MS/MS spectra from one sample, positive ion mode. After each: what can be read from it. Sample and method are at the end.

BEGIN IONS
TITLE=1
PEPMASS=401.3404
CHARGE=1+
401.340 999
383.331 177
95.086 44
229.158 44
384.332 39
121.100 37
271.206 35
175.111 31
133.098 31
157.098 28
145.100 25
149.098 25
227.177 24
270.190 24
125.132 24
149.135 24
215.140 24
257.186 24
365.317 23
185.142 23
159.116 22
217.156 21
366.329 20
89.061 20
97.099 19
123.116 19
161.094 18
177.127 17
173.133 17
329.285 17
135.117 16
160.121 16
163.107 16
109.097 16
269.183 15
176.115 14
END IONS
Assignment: The ion is C27H45O2+. Retention 8.1 min.
Candidates for C27H44O2 [M+H]+, with the chance of each: alfacalcidol, C=C1C(=CC=C2CCCC3(C)C2CCC3C(C)CCCC(C)C)CC(O)CC1O, p=25%; 7-Oxocholesterol, CC(C)CCCC(C)C1CCC2C3C(=O)C=C4CC(O)CCC4(C)C3CCC12C, p=7%; 3beta-hydroxy-5-cholesten-26-al, CC(C=O)CCCC(C)C1CCC2C3CC=C4CC(O)CCC4(C)C3CCC12C, p=3%; something else, p=65%
Peaks: m/z 401.340 precursor; m/z 383.331 C27H43O+ (loss of H2O); m/z 365.317 C27H41+ (loss of 2 H2O); m/z 271.206 C19H27O+; m/z 229.158 C16H21O+; m/z 227.177 C17H23+; m/z 217.156 C15H21O+; m/z 177.127 C12H17O+; m/z 175.111 C12H15O+; m/z 159.116 C12H15+; m/z 145.100 C11H13+; m/z 135.117 C10H15+; m/z 125.132 C9H17+; m/z 123.116 C9H15+; m/z 121.100 C9H13+; m/z 97.099 C7H13+; m/z 95.086 C7H11+

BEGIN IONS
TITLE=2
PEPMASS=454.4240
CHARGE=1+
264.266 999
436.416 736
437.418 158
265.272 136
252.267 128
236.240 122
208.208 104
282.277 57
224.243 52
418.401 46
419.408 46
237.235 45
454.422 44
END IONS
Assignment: Cer 28:1;O2, C28H55NO3, [M+H]+; ceramide by its class-specific fragments. Retention 8.3 min.
Peaks: m/z 454.422 precursor; m/z 436.416 C28H54NO2+ (loss of H2O); m/z 418.401 C28H52NO+ (loss of 2 H2O); m/z 282.277 C18H36NO+; m/z 264.266 C18H34N+; m/z 252.267 C17H34N+

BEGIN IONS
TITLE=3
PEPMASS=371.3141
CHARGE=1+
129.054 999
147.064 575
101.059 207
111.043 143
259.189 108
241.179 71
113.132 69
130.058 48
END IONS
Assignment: [M+H]+, C22H42O4, CCCCC(CC)COC(=O)CCCCC(=O)OCC(CC)CCCC, Di(2-ethylhexyl) adipate [level 2]. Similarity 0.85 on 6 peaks. Retention 8.3 min.
Peaks: m/z 259.189 C14H27O4+ from *OC(=O)CCCCC(=O)OCC(CC)CCCC; m/z 241.179 C14H25O3+ from *C(=O)CCCCC(=O)OCC(CC)CCCC; m/z 147.064 C6H11O4+; m/z 129.054 C6H9O3+; m/z 111.043 C6H7O2+; m/z 101.059 C5H9O2+

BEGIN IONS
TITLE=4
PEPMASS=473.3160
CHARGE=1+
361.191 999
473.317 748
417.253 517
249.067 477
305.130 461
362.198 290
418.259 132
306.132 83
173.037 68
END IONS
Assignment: C29H46O3P+; most likely C29H45O3P as [M+H]+. No structure assigned. Class: Benzene and substituted derivatives. Retention 8.3 min.
Candidates for C29H45O3P [M+H]+, with the chance of each: CC(C)(C)c1ccc(OP(C)(=O)Oc2ccc(C(C)(C)C)cc2C(C)(C)C)c(C(C)(C)C)c1, p=25%; bis(2,4-ditert-butylphenyl) methyl phosphite, COP(Oc1ccc(C(C)(C)C)cc1C(C)(C)C)Oc1ccc(C(C)(C)C)cc1C(C)(C)C, p=14%; Cc1cc(C(C)(C)C)c(OP(O)Oc2ccc(C(C)(C)C)cc2C(C)(C)C)c(C(C)(C)C)c1, p=11%; something else, p=50%
Peaks: m/z 473.317 precursor; m/z 417.253 C25H38O3P+ (loss of C4H8); m/z 361.191 C21H30O3P+; m/z 305.130 C17H22O3P+

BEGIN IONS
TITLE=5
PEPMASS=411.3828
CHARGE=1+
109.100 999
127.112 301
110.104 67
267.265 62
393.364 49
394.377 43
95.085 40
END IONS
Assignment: The ion is C26H51O3+. Class: Fatty Acyls. Retention 8.3 min.
Peaks: m/z 267.265 C18H35O+; m/z 127.112 C8H15O+; m/z 109.100 C8H13+; m/z 95.085 C7H11+

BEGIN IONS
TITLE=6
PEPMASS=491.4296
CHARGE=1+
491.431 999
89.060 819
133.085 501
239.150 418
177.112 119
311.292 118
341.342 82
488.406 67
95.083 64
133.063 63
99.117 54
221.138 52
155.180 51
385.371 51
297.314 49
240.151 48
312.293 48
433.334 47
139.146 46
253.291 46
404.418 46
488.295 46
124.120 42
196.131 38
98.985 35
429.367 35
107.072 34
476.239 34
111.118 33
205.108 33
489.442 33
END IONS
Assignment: C28H59O6+; most likely C28H58O6 as [M+H]+. No structure assigned. Class: Organooxygen compounds. Retention 8.5 min.
Candidates for C28H58O6 [M+H]+, with the chance of each: 2-[2-[2-[2-(2-octadecoxyethoxy)ethoxy]ethoxy]ethoxy]ethanol, CCCCCCCCCCCCCCCCCCOCCOCCOCCOCCOCCO, p=46%; something else, p=54%
Peaks: m/z 491.431 precursor; m/z 341.342 C22H45O2+; m/z 297.314 C20H41O+; m/z 139.146 C10H19+; m/z 99.117 C7H15+

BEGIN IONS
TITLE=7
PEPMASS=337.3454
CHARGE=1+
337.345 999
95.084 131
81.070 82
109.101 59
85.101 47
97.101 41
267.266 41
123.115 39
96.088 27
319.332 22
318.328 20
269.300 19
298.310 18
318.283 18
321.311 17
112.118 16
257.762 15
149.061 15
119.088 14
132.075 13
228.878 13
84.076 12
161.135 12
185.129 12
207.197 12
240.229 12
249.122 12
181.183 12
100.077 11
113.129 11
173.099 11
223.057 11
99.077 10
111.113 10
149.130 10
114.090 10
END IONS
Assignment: Best ion formula, uncertain: C23H45O+. Retention 8.6 min.
Peaks: m/z 337.345 precursor; m/z 321.311 C22H41O+ (loss of CH4); m/z 319.332 C23H43+ (loss of H2O); m/z 267.266 C18H35O+ (loss of C5H10); m/z 123.115 C9H15+; m/z 109.101 C8H13+; m/z 97.101 C7H13+; m/z 95.084 C7H11+; m/z 85.101 C6H13+; m/z 81.070 C6H9+

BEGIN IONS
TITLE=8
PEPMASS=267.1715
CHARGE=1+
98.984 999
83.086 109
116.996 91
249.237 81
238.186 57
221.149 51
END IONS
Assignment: C12H28O4P+; most likely C12H27O4P as [M+H]+. No structure assigned. Retention 8.7 min.
Candidates for C12H27O4P [M+H]+, with the chance of each: Tributyl phosphate, CCCCOP(=O)(OCCCC)OCCCC, p=35%; something else, p=65%
Peaks: m/z 98.984 H4O4P+; m/z 83.086 C6H11+

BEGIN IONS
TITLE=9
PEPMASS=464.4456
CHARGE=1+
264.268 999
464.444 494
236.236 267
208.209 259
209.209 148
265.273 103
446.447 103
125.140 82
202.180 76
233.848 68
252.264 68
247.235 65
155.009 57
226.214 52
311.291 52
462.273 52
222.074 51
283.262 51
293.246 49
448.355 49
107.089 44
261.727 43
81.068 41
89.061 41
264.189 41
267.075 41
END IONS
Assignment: Best ion formula, uncertain: C30H58NO2+. Retention 8.8 min.
Peaks: m/z 464.444 precursor; m/z 311.291 C20H39O2+; m/z 293.246 C19H33O2+; m/z 283.262 C18H35O2+; m/z 264.268 C18H34N+; m/z 236.236 C16H30N+; m/z 226.214 C14H28NO+; m/z 202.180 C11H24NO2+; m/z 81.068 C6H9+

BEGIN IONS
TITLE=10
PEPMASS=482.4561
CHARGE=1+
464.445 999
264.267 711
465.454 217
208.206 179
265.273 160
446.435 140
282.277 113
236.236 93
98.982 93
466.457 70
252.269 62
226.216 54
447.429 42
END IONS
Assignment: Level 3: Cer 18:1;O2/12:0 | C30H59NO3 | [M+H]+. Retention 8.8 min.
Peaks: m/z 464.445 C30H58NO2+ (loss of H2O); m/z 446.435 C30H56NO+ (loss of 2 H2O); m/z 282.277 C18H36NO+; m/z 264.267 C18H34N+; m/z 252.269 C17H34N+; m/z 236.236 C16H30N+; m/z 226.216 C14H28NO+; m/z 208.206 C14H26N+

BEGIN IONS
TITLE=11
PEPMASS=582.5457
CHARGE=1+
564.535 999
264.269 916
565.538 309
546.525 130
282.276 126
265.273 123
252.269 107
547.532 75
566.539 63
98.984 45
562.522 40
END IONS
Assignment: C36H72NO4+; most likely C36H71NO4 as [M+H]+. No structure assigned. Class: Sphingolipids. Retention 8.8 min.
Peaks: m/z 564.535 C36H70NO3+ (loss of H2O); m/z 546.525 C36H68NO2+ (loss of 2 H2O); m/z 282.276 C18H36NO+; m/z 264.269 C18H34N+; m/z 252.269 C17H34N+

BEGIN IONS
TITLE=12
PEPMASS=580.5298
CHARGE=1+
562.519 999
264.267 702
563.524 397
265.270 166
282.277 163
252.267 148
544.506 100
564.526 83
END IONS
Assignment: C36H70NO4+; most likely C36H69NO4 as [M+H]+. No structure assigned. Class: Sphingolipids. Retention 8.9 min.
Peaks: m/z 562.519 C36H68NO3+ (loss of H2O); m/z 544.506 C36H66NO2+ (loss of 2 H2O); m/z 282.277 C18H36NO+; m/z 264.267 C18H34N+; m/z 252.267 C17H34N+

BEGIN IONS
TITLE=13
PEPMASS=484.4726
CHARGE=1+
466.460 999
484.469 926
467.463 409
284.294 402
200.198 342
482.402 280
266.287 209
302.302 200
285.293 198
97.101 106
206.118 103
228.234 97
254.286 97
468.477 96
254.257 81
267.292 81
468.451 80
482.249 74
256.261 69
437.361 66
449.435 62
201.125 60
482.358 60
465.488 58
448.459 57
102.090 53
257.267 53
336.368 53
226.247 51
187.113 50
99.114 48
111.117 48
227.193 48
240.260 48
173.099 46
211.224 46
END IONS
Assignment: Tentative: Cer 30:0;O2 (C30H61NO3, [M+H]+). Sum composition; the individual chains are not resolved. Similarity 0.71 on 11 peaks. Retention 9.0 min.
Peaks: m/z 484.469 precursor; m/z 466.460 C30H60NO2+ (loss of H2O); m/z 302.302 C18H40NO2+; m/z 284.294 C18H38NO+; m/z 200.198 C12H26NO+; m/z 97.101 C7H13+

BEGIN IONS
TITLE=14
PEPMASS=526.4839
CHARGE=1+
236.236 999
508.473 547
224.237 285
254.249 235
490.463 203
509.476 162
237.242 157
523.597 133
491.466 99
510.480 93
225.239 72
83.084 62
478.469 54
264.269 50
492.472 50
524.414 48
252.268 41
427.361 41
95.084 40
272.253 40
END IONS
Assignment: The ion is C32H64NO4+. Retention 9.0 min.
Peaks: m/z 508.473 C32H62NO3+ (loss of H2O); m/z 252.268 C17H34N+; m/z 236.236 C16H30N+; m/z 224.237 C15H30N+; m/z 95.084 C7H11+; m/z 83.084 C6H11+

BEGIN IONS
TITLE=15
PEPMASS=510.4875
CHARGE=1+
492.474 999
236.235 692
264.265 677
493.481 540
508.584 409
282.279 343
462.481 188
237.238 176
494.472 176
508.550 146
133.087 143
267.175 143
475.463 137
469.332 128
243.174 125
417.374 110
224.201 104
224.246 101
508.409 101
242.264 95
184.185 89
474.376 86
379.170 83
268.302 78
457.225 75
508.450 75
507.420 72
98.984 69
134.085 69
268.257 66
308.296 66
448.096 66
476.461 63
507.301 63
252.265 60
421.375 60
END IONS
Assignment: Level 3: Cer 32:1;O2 | C32H63NO3 | [M+H]+. Retention 9.3 min.
Peaks: m/z 492.474 C32H62NO2+ (loss of H2O); m/z 282.279 C18H36NO+; m/z 236.235 C16H30N+; m/z 224.201 C14H26NO+

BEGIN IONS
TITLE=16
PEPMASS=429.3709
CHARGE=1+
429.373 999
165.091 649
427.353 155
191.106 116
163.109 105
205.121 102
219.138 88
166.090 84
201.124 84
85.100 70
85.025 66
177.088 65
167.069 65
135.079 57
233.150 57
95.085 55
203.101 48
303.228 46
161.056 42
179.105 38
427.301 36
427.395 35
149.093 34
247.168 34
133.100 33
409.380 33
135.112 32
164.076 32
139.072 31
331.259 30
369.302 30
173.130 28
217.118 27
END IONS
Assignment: The ion is C29H49O2+. Retention 9.3 min.
Peaks: m/z 429.373 precursor; m/z 331.259 C22H35O2+ (loss of C7H14); m/z 303.228 C20H31O2+; m/z 247.168 C16H23O2+; m/z 233.150 C15H21O2+; m/z 219.138 C14H19O2+; m/z 205.121 C13H17O2+; m/z 191.106 C12H15O2+; m/z 179.105 C11H15O2+; m/z 173.130 C13H17+; m/z 165.091 C10H13O2+; m/z 135.079 C9H11O+; m/z 133.100 C10H13+; m/z 95.085 C7H11+; m/z 85.100 C6H13+

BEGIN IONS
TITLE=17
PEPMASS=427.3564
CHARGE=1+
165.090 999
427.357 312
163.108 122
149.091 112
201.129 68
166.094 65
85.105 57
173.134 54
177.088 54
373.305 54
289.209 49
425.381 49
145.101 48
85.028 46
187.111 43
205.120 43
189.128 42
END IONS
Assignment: C29H47O2+; most likely C29H46O2 as [M+H]+. No structure assigned. Class: Prenol lipids. Retention 9.3 min.
Candidates for C29H46O2 [M+H]+, with the chance of each: CC(C)=CCCC(C)=CCCC(C)CCCC1(C)CCc2c(C)c(O)c(C)c(C)c2O1, p=31%; Cc1c(C)c2c(c(C)c1O)CCC(C)(CCCC(C)CC=CC(C)C=CCC(C)C)O2, p=3%; something else, p=66%
Peaks: m/z 427.357 precursor; m/z 373.305 C25H41O2+ (loss of C4H6); m/z 205.120 C13H17O2+; m/z 187.111 C13H15O+; m/z 165.090 C10H13O2+; m/z 145.101 C11H13+; m/z 85.028 C4H5O2+

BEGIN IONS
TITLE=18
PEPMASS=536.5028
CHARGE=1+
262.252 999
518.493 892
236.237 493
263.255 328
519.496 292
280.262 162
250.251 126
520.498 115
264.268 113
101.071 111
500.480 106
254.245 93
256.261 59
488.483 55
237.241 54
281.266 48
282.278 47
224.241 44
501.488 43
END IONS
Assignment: The ion is C34H66NO3+. Class: Sphingolipids. Retention 9.4 min.
Peaks: m/z 518.493 C34H64NO2+ (loss of H2O); m/z 500.480 C34H62NO+ (loss of 2 H2O); m/z 488.483 C33H62NO+ (loss of CH4O2); m/z 282.278 C18H36NO+; m/z 280.262 C18H34NO+; m/z 264.268 C18H34N+; m/z 262.252 C18H32N+; m/z 256.261 C16H34NO+; m/z 254.245 C16H32NO+; m/z 250.251 C17H32N+; m/z 236.237 C16H30N+

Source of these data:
Species: Homo sapiens
Acquired on: maXis impact HD
Method: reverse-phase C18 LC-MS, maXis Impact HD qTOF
Material: stool (fecal swab)
Extract: 90% ethanol-water
Study: American Gut Phase 1 - Metabolomics
Keywords: human, stool, fecal, metabolome
MassIVE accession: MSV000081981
